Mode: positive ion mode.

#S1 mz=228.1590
210.148|100 C12H20NO2+ (loss of H2O)
95.085|27 C7H11+ (loss of C5H11NO3)
166.122|21 C10H16NO+ (loss of C2H6O2)
192.137|21
109.101|11 C8H13+ (loss of C4H9NO3)
211.152|10
137.095|9 C9H13O+ (loss of C3H9NO2)
91.054|9 C7H7+ (loss of C5H15NO3)
138.127|8 C9H16N+ (loss of C3H6O3)
119.085|7 C9H11+ (loss of C3H11NO3)
154.120|5
228.159|4 C12H22NO3+ (precursor)
167.130|4
93.069|4
168.139|3
67.054|3
110.059|2
138.099|2
74.062|2
188.069|2
112.112|1
182.152|1
105.072|1
210.104|1
193.141|1
136.075|1
164.148|1
-> Ion C12H22NO3+, likely [M+H]+ of C12H21NO3; structure open. Confidence 0.84. It comes off at 1.5 min.

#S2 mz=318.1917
300.180|100 C15H26NO5+ (loss of H2O)
154.122|62 C9H16NO+ (loss of C6H12O5)
196.133|58 C11H18NO2+ (loss of C4H10O4)
166.122|43 C10H16NO+ (loss of C5H12O5)
264.159|42 C15H22NO3+ (loss of 3 H2O)
282.168|31 C15H24NO4+ (loss of 2 H2O)
246.148|27 C15H20NO2+ (loss of H8O4)
111.044|26 C6H7O2+
301.182|12
159.113|11
180.138|9 C11H18NO+ (loss of C4H10O5)
95.086|9 C7H11+
137.096|9 C9H13O+ (loss of C6H15NO5)
152.107|8 C9H14NO+ (loss of C6H14O5)
318.189|8 C15H28NO6+ (precursor)
138.129|8
208.133|7 C12H18NO2+ (loss of C3H10O4)
220.132|6 C13H18NO2+ (loss of C2H10O4)
224.127|6 C12H18NO3+ (loss of C3H10O3)
277.128|6
259.118|6 C12H19O6+ (loss of C3H9N)
197.136|6
265.160|6
155.125|6
119.086|5
204.139|5 C13H18NO+ (loss of C2H10O5)
173.129|5
110.071|5
-> Ion C15H28NO6+, likely [M+H]+ of C15H27NO6; structure open. Confidence 0.95. It comes off at 2.3 min.

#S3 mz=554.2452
316.175|100
536.235|71 C26H31FN9OS+ (loss of H2O)
166.123|36 C7H17FNO2+
250.143|21 C7H20N7OS+
317.180|20
283.060|19
298.161|19
554.247|16 C26H33FN9O2S+ (precursor)
262.146|13 C13H17FN5+
154.121|11
343.081|10
129.102|10 C6H13N2O+
299.165|8
537.245|8
169.133|8 C9H17N2O+
280.152|8
196.131|7
156.084|7 C8H14NS+
251.150|7
551.231|6
110.069|6
145.061|6
263.137|6
136.076|6
167.126|6
157.136|6
116.071|6 C5H10NO2+
206.158|5 C10H24NOS+
-> Formula only (level 4): C26H32FN9O2S, [M+H]+. It comes off at 2.5 min.

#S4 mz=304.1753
166.122|100 C10H16NO+ (loss of C4H10O5)
154.122|93 C9H16NO+ (loss of C5H10O5)
250.143|86 C14H20NO3+ (loss of 3 H2O)
286.165|81 C14H24NO5+ (loss of H2O)
196.133|35 C11H18NO2+ (loss of C3H8O4)
97.028|32 C5H5O2+
268.154|31 C14H22NO4+ (loss of 2 H2O)
304.175|21 C14H26NO6+ (precursor)
232.133|18 C14H18NO2+ (loss of H8O4)
138.127|18 C9H16N+ (loss of C5H10O6)
95.085|17 C7H11+
137.096|15 C9H13O+ (loss of C5H13NO5)
119.085|13 C9H11+ (loss of C5H15NO6)
251.147|11
208.133|11 C12H18NO2+ (loss of C2H8O4)
167.125|11
287.169|10
109.101|10 C8H13+ (loss of C6H13NO6)
172.133|9 C9H18NO2+ (loss of C5H8O4)
155.126|8
222.150|6 C13H20NO2+ (loss of CH6O4)
180.140|6
132.066|6 C5H10NO3+ (loss of C9H16O3)
204.139|5 C13H18NO+ (loss of CH8O5)
164.107|5 C10H14NO+ (loss of C4H12O5)
114.055|5 C5H8NO2+ (loss of C9H18O4)
91.055|5
197.137|4
-> Ion C14H26NO6+, likely [M+H]+ of C14H25NO6; structure open. Confidence 0.98. It comes off at 1.6 min.
Candidates for C14H25NO6 [M+H]+, with the chance of each: O=C(O)CC1(CNCC2(O)OCC(O)C2O)CCCCC1 (in silico) 0.14; CC(C)CC1CC(=O)N(CC2(O)OCC(O)C(O)C2O)C1 0.03; not listed 0.83

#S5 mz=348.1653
166.122|100 C10H16NO+ (loss of C5H10O7)
294.133|79 C15H20NO5+ (loss of 3 H2O)
348.164|65 C15H26NO8+ (precursor)
154.122|55 C9H16NO+ (loss of C6H10O7)
312.143|34 C15H22NO6+ (loss of 2 H2O)
330.155|29 C15H24NO7+ (loss of H2O)
196.133|23 C11H18NO2+ (loss of C4H8O6)
97.028|22 C5H5O2+
232.133|15 C14H18NO2+ (loss of CH8O6)
138.128|15 C9H16N+
220.133|15 C13H18NO2+ (loss of C2H8O6)
137.095|14 C9H13O+
248.129|12 C14H18NO3+ (loss of CH8O5)
250.142|11 C14H20NO3+ (loss of CH6O5)
172.132|10 C9H18NO2+ (loss of C6H8O6)
167.126|10
295.138|9
192.136|8
95.085|8 C7H11+
276.123|7 C15H18NO4+ (loss of H8O4)
164.107|7 C10H14NO+ (loss of C5H12O7)
96.045|7 C5H6NO+
331.156|6
158.045|6 C6H8NO4+ (loss of C9H18O4)
119.085|5 C9H11+
155.125|5
313.149|4
266.139|4 C14H20NO4+ (loss of CH6O4)
-> Ion formula C15H26NO8+; adduct and structure open. Confidence 0.98. It comes off at 1.1 min.

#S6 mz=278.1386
124.039|100 C6H6NO2+ (loss of C9H14O2)
95.086|45 C7H11+ (loss of C8H9NO4)
119.085|26 C9H11+ (loss of C6H9NO4)
278.138|20 C15H20NO4+ (precursor)
91.054|10 C7H7+ (loss of C8H13NO4)
118.069|8
137.094|8
84.081|7 C5H10N+ (loss of C10H10O4)
120.083|7
230.118|7 C14H16NO2+ (loss of CH4O2)
110.070|6
93.072|6
125.042|6
109.100|6
147.092|5
130.066|5 C9H8N+ (loss of C6H12O4)
163.079|4
259.118|4
262.147|4
108.044|4
129.100|4
87.044|4
155.107|3
-> Ion formula C15H20NO4+; adduct and structure open. Confidence 0.95. It comes off at 2.4 min.

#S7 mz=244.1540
166.122|100 C10H16NO+ (loss of C2H6O3)
138.127|33 C9H16N+ (loss of C3H6O4)
95.086|14 C7H11+ (loss of C5H11NO4)
167.125|8
119.086|5 C9H11+ (loss of C3H11NO4)
137.096|4 C9H13O+ (loss of C3H9NO3)
109.101|4
86.097|3
93.070|3
226.142|2
91.055|2
194.119|2
139.132|2
112.113|2
67.055|1
244.155|1 C12H22NO4+ (precursor)
-> Ion formula C12H22NO4+; adduct and structure open. Confidence 1.00. It comes off at 2.2 min.

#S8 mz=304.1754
154.122|100 C9H16NO+ (loss of C5H10O5)
166.122|100 C10H16NO+ (loss of C4H10O5)
250.143|96 C14H20NO3+ (loss of 3 H2O)
286.164|92 C14H24NO5+ (loss of H2O)
196.133|35 C11H18NO2+ (loss of C3H8O4)
268.154|34 C14H22NO4+ (loss of 2 H2O)
97.029|28 C5H5O2+
232.133|27 C14H18NO2+ (loss of H8O4)
304.175|24 C14H26NO6+ (precursor)
138.128|21 C9H16N+ (loss of C5H10O6)
95.086|20 C7H11+
208.132|16 C12H18NO2+ (loss of C2H8O4)
137.095|14 C9H13O+ (loss of C5H13NO5)
251.147|13
287.168|11
167.126|9
119.086|9 C9H11+ (loss of C5H15NO6)
180.138|8 C11H18NO+ (loss of C3H8O5)
155.125|8
172.133|7 C9H18NO2+ (loss of C5H8O4)
109.101|7 C8H13+ (loss of C6H13NO6)
220.133|7 C13H18NO2+ (loss of CH8O4)
164.107|6 C10H14NO+ (loss of C4H12O5)
222.148|6 C13H20NO2+ (loss of CH6O4)
114.055|6 C5H8NO2+ (loss of C9H18O4)
132.066|5 C5H10NO3+ (loss of C9H16O3)
204.138|5 C13H18NO+ (loss of CH8O5)
93.070|5 C7H9+
-> Ion C14H26NO6+, likely [M+H]+ of C14H25NO6; structure open. Confidence 0.98. It comes off at 1.1 min.
Candidates for C14H25NO6 [M+H]+, with the chance of each: O=C(O)CC1(CNCC2(O)OCC(O)C2O)CCCCC1 (in silico) 0.14; CC(C)CC1CC(=O)N(CC2(O)OCC(O)C(O)C2O)C1 0.03; not listed 0.83

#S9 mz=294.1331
140.034|100 C6H6NO3+ (loss of C9H14O2)
122.023|90 C6H4NO2+ (loss of C9H16O3)
112.039|35 C5H6NO2+ (loss of C10H14O3)
95.086|32 C7H11+ (loss of C8H9NO5)
136.062|29
94.028|20 C5H4NO+
162.042|17
91.054|9 C7H7+
137.095|8 C9H13O+ (loss of C6H7NO4)
119.086|8 C9H11+ (loss of C6H9NO5)
84.080|7 C5H10N+
120.083|7
93.070|6 C7H9+
70.065|5 C4H8N+
123.026|5
86.097|5 C5H12N+
176.071|5 C10H10NO2+ (loss of C5H10O3)
129.102|4
212.105|4
110.066|4
137.060|4
148.050|4
150.084|3
134.082|3
109.100|3
183.079|3
292.127|3
141.035|3
-> Ion C15H20NO5+, likely [M+H]+ of C15H19NO5; structure open. Class: Pyridines and derivatives. Confidence 0.92. It comes off at 2.4 min.

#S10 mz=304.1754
154.122|100 C9H16NO+ (loss of C5H10O5)
166.122|96 C10H16NO+ (loss of C4H10O5)
286.165|90 C14H24NO5+ (loss of H2O)
250.144|89 C14H20NO3+ (loss of 3 H2O)
268.154|36 C14H22NO4+ (loss of 2 H2O)
196.133|32 C11H18NO2+ (loss of C3H8O4)
97.028|28 C5H5O2+
232.133|25 C14H18NO2+ (loss of H8O4)
304.175|24 C14H26NO6+ (precursor)
138.128|24 C9H16N+ (loss of C5H10O6)
95.086|18 C7H11+
208.133|16 C12H18NO2+ (loss of C2H8O4)
137.096|15 C9H13O+ (loss of C5H13NO5)
251.147|11
287.168|10
167.126|9
119.085|9 C9H11+ (loss of C5H15NO6)
180.138|8 C11H18NO+ (loss of C3H8O5)
155.125|8
164.107|8 C10H14NO+ (loss of C4H12O5)
109.102|6 C8H13+ (loss of C6H13NO6)
114.055|6 C5H8NO2+ (loss of C9H18O4)
172.133|6 C9H18NO2+ (loss of C5H8O4)
220.133|6 C13H18NO2+ (loss of CH8O4)
132.065|6 C5H10NO3+ (loss of C9H16O3)
222.149|5 C13H20NO2+ (loss of CH6O4)
93.070|5 C7H9+
204.139|5 C13H18NO+ (loss of CH8O5)
-> Ion C14H26NO6+, likely [M+H]+ of C14H25NO6; structure open. Confidence 0.98. It comes off at 1.1 min.
Candidates for C14H25NO6 [M+H]+, with the chance of each: O=C(O)CC1(CNCC2(O)OCC(O)C2O)CCCCC1 (in silico) 0.14; CC(C)CC1CC(=O)N(CC2(O)OCC(O)C(O)C2O)C1 0.03; not listed 0.83

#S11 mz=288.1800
208.133|100 C12H18NO2+ (loss of C2H8O3)
154.122|85 C9H16NO+ (loss of C5H10O4)
244.154|56 C12H22NO4+ (loss of C2H4O)
288.180|45 C14H26NO5+ (precursor)
270.169|32 C14H24NO4+ (loss of H2O)
166.122|22 C10H16NO+ (loss of C4H10O4)
226.144|17 C12H20NO3+ (loss of C2H6O2)
196.133|14 C11H18NO2+ (loss of C3H8O3)
137.097|14 C9H13O+ (loss of C5H13NO4)
180.139|13 C11H18NO+ (loss of C3H8O4)
95.085|12 C7H11+ (loss of C7H15NO5)
138.127|10 C9H16N+ (loss of C5H10O5)
119.085|10 C9H11+ (loss of C5H15NO5)
250.143|9
209.136|9
155.125|7
172.133|7 C9H18NO2+ (loss of C5H8O3)
245.158|6
109.101|6 C8H13+ (loss of C6H13NO5)
286.164|6
99.044|6 C5H7O2+ (loss of C9H19NO3)
192.139|4 C12H18NO+ (loss of C2H8O4)
234.149|4 C14H20NO2+ (loss of 3 H2O)
271.174|4
153.090|4 C9H13O2+ (loss of C5H13NO3)
152.107|4 C9H14NO+ (loss of C5H12O4)
97.029|4 C5H5O2+ (loss of C9H21NO3)
116.070|4
-> Ion C14H26NO5+, likely [M+H]+ of C14H25NO5; structure open. Confidence 0.97. It comes off at 1.5 min.

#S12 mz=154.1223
154.122|100 C9H16NO+ (precursor)
95.086|75 C7H11+ (loss of C2H5NO)
91.054|72 C7H7+ (loss of C2H9NO)
136.113|44 C9H14N+ (loss of H2O)
137.096|41 C9H13O+ (loss of NH3)
93.071|40 C7H9+ (loss of C2H7NO)
119.086|31 C9H11+ (loss of H2O + NH3)
109.101|27 C8H13+ (loss of CH3NO)
67.055|24
110.097|17 C7H12N+ (loss of C2H4O)
112.111|14 C7H14N+ (loss of C2H2O)
117.069|14
81.071|14 C6H9+ (loss of C3H7NO)
77.039|14
79.054|12 C6H7+ (loss of C3H9NO)
108.080|9 C7H10N+ (loss of C2H6O)
92.059|9
80.051|8
95.048|6 C6H7O+ (loss of C3H9N)
65.040|6
94.072|5
83.088|5
109.064|5 C7H9O+ (loss of C2H7N)
126.127|5 C8H16N+ (loss of CO)
96.087|5
72.046|4
138.099|4
-> Ion formula C9H16NO+; adduct and structure open. Confidence 1.00. It comes off at 1.2 min.

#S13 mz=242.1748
166.123|100 C10H16NO+ (loss of C3H8O2)
224.164|59 C13H22NO2+ (loss of H2O)
154.122|53 C9H16NO+ (loss of C4H8O2)
138.128|48 C9H16N+ (loss of C4H8O3)
95.085|45 C7H11+ (loss of C6H13NO3)
206.153|36 C13H20NO+ (loss of 2 H2O)
242.173|15 C13H24NO3+ (precursor)
109.101|14 C8H13+ (loss of C5H11NO3)
103.052|14
195.150|13
137.095|13 C9H13O+ (loss of C4H11NO2)
119.085|12 C9H11+ (loss of C4H13NO3)
93.069|11 C7H9+ (loss of C6H15NO3)
224.128|9
91.054|9 C7H7+ (loss of C6H17NO3)
167.127|7
84.080|7 C5H10N+ (loss of C8H14O3)
86.096|7 C5H12N+ (loss of C8H12O3)
152.107|7 C9H14NO+ (loss of C4H10O2)
225.166|7
168.079|7
88.077|6
178.156|5
197.070|5
182.154|4 C11H20NO+ (loss of C2H4O2)
67.056|4
194.116|4
164.146|4
-> Ion C13H24NO3+, likely [M+H]+ of C13H23NO3; structure open. Confidence 0.78. It comes off at 2.4 min.

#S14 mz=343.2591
172.133|100 C9H18NO2+ (loss of C9H17NO2)
154.122|62 C9H16NO+ (*C(=O)CC1(CN)CCCCC1)
137.095|18
155.125|10
173.137|8
155.108|5
119.085|3 C9H11+
138.098|3
109.099|2
95.087|2
196.128|1
97.030|1
138.130|1
294.136|1
-> [2M+H]+, C9H17NO2, NCC1(CC(=O)O)CCCCC1, gabapentin [level 2] No standard was run, so an isomer is possible. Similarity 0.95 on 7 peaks. It comes off at 1.2 min.

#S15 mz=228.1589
210.148|100 C12H20NO2+ (loss of H2O)
166.122|35 C10H16NO+ (loss of C2H6O2)
95.085|27 C7H11+ (loss of C5H11NO3)
138.127|23 C9H16N+ (loss of C3H6O3)
192.138|23 C12H18NO+ (loss of 2 H2O)
109.101|13 C8H13+ (loss of C4H9NO3)
211.150|12
119.085|9 C9H11+ (loss of C3H11NO3)
137.096|9 C9H13O+ (loss of C3H9NO2)
168.138|8 C10H18NO+ (loss of C2H4O2)
167.128|6
91.055|5 C7H7+ (loss of C5H15NO3)
154.121|4
193.141|4
93.068|4
96.090|3
228.158|3 C12H22NO3+ (precursor)
81.070|2
67.055|2
131.050|2
79.055|2
177.050|1
138.099|1
166.090|1
74.060|1
164.142|1
120.087|1
108.081|1
-> Ion C12H22NO3+, likely [M+H]+ of C12H21NO3; structure open. Confidence 0.83. It comes off at 1.5 min.

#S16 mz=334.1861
166.122|100 C10H16NO+ (loss of C5H12O6)
316.175|82 C15H26NO6+ (loss of H2O)
154.122|41 C9H16NO+ (loss of C6H12O6)
262.143|32 C15H20NO3+ (loss of H8O4)
196.133|30 C11H18NO2+ (loss of C4H10O5)
298.165|24 C15H24NO5+ (loss of 2 H2O)
280.154|14 C15H22NO4+ (loss of 3 H2O)
250.142|12 C14H20NO3+ (loss of CH8O4)
334.184|11 C15H28NO7+ (precursor)
317.177|11
138.127|10 C9H16N+ (loss of C6H12O7)
97.028|10 C5H5O2+
167.125|8
95.085|8 C7H11+
137.095|6
232.133|5 C14H18NO2+ (loss of CH10O5)
263.148|4
178.123|4 C11H16NO+ (loss of C4H12O6)
184.133|4 C10H18NO2+ (loss of C5H10O5)
172.132|4
109.100|4
208.133|4
155.124|4
119.085|3
299.167|3
127.040|3
180.136|3
234.150|3
-> Ion C15H28NO7+, likely [M+H]+ of C15H27NO7; structure open. Confidence 0.91. It comes off at 1.4 min.

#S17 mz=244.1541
166.122|100 C10H16NO+ (loss of C2H6O3)
138.127|34 C9H16N+ (loss of C3H6O4)
95.085|13 C7H11+ (loss of C5H11NO4)
167.126|8
137.096|4 C9H13O+ (loss of C3H9NO3)
109.102|4
119.086|3
93.069|2
112.111|2
226.142|2
139.132|2
194.116|2
86.096|2
91.055|2
-> Ion formula C12H22NO4+; adduct and structure open. Confidence 1.00. It comes off at 2.1 min.

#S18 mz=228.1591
210.148|100 C12H20NO2+ (loss of H2O)
95.086|22 C7H11+ (loss of C5H11NO3)
192.137|14 C12H18NO+ (loss of 2 H2O)
109.101|11 C8H13+ (loss of C4H9NO3)
211.153|10
119.085|9 C9H11+ (loss of C3H11NO3)
91.055|8
137.096|7 C9H13O+ (loss of C3H9NO2)
166.122|6 C10H16NO+ (loss of C2H6O2)
168.137|6 C10H18NO+ (loss of C2H4O2)
154.122|4
67.056|3
167.130|3
93.069|3
74.060|3
164.141|2
138.126|2
193.143|2
228.159|2 C12H22NO3+ (precursor)
169.142|2
94.074|2
182.155|1
-> Ion C12H22NO3+, likely [M+H]+ of C12H21NO3; structure open. Confidence 0.85. It comes off at 1.7 min.

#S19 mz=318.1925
300.180|100 C15H26NO5+ (loss of H2O)
196.133|64 C11H18NO2+ (loss of C4H10O4)
154.122|54 C9H16NO+ (loss of C6H12O5)
166.122|45 C10H16NO+ (loss of C5H12O5)
264.159|41 C15H22NO3+ (loss of 3 H2O)
282.169|30 C15H24NO4+ (loss of 2 H2O)
111.044|24 C6H7O2+
246.148|21 C15H20NO2+ (loss of H8O4)
159.113|19
301.183|18
277.130|15
318.188|13 C15H28NO6+ (precursor)
259.118|13 C12H19O6+ (loss of C3H9N)
180.138|12 C11H18NO+ (loss of C4H10O5)
86.097|12
137.095|10 C9H13O+ (loss of C6H15NO5)
95.086|10 C7H11+
138.127|9 C9H16N+ (loss of C6H12O6)
173.127|9
152.104|6
208.132|6 C12H18NO2+ (loss of C3H10O4)
120.081|6 C8H10N+ (loss of C7H18O6)
231.077|5
302.125|5
128.072|5
119.087|5
167.125|5
247.154|5
-> Ion C15H28NO6+, likely [M+H]+ of C15H27NO6; structure open. Confidence 0.94. It comes off at 2.3 min.

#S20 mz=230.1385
166.123|100 C10H16NO+ (loss of CH2O2 + H2O)
138.128|35 C9H16N+ (loss of C2H4O4)
95.086|16 C7H11+ (loss of C4H9NO4)
109.100|9 C8H13+ (loss of C3H7NO4)
137.095|8 C9H13O+ (loss of C2H7NO3)
167.127|5
112.112|5 C7H14N+ (loss of C4H6O4)
91.055|4
93.068|4
138.097|3
119.081|3
96.087|2
70.066|2
196.135|2
131.048|2
230.135|2
139.129|2
215.095|2
79.057|2
109.067|2
120.087|2
86.096|2
137.057|2
-> Ion C11H20NO4+, likely [M+H]+ of C11H19NO4; structure open. Class: Carboxylic acids and derivatives. Confidence 0.97. It comes off at 1.4 min.
Candidates for C11H19NO4 [M+H]+, with the chance of each: O=C(O)CNCC1(CC(=O)O)CCCCC1 (in silico) 0.17; not listed 0.83

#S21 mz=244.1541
166.122|100 C10H16NO+ (loss of C2H6O3)
138.128|39 C9H16N+ (loss of C3H6O4)
95.086|26 C7H11+ (loss of C5H11NO4)
224.164|22
206.153|17
154.122|16 C9H16NO+ (loss of C3H6O3)
167.126|11
109.101|10 C8H13+ (loss of C4H9NO4)
137.096|8 C9H13O+ (loss of C3H9NO3)
119.086|7 C9H11+ (loss of C3H11NO4)
91.054|7 C7H7+ (loss of C5H15NO4)
86.096|6 C5H12N+ (loss of C7H10O4)
93.069|5 C7H9+ (loss of C5H13NO4)
242.175|4
226.144|3
67.055|3
207.158|3
96.091|3
139.130|3
155.126|2
112.112|2
152.107|2
178.160|2
194.116|2
81.070|2
225.165|2
88.076|2
110.070|2
-> Ion formula C12H22NO4+; adduct and structure open. Class: Carboxylic acids and derivatives. Confidence 1.00. It comes off at 2.3 min.

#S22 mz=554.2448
316.176|100
536.233|68 C26H28F2N9O2+ (loss of H2O)
166.122|31 C10H16NO+
298.167|23
537.238|22
317.178|21
280.154|17 C16H18N5+
554.242|16 C26H30F2N9O3+ (precursor)
283.060|13
262.145|12
250.144|11 C14H20NO3+
154.121|9
232.133|9
552.262|8
299.167|7
325.065|7
167.124|7
518.221|6 C26H26F2N9O+ (loss of 2 H2O)
196.132|6
136.073|6
184.135|6
97.028|5 C5H5O2+
120.078|5
255.067|5
539.121|5
233.043|5
318.179|5
249.117|5
-> Formula only (level 4): C26H29F2N9O3, [M+H]+. It comes off at 2.4 min.

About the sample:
Source: Homo sapiens
MS platform: maXis
Preparation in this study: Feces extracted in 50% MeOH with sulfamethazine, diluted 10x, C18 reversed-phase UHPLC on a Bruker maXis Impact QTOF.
Sample metadata: material: feces; treatment: with buffer; method: C18 RP-UHPLC, Bruker maXis Impact; clinical group: HIV infection with opioid and methamphetamine addiction; extract: 50% methanol
Data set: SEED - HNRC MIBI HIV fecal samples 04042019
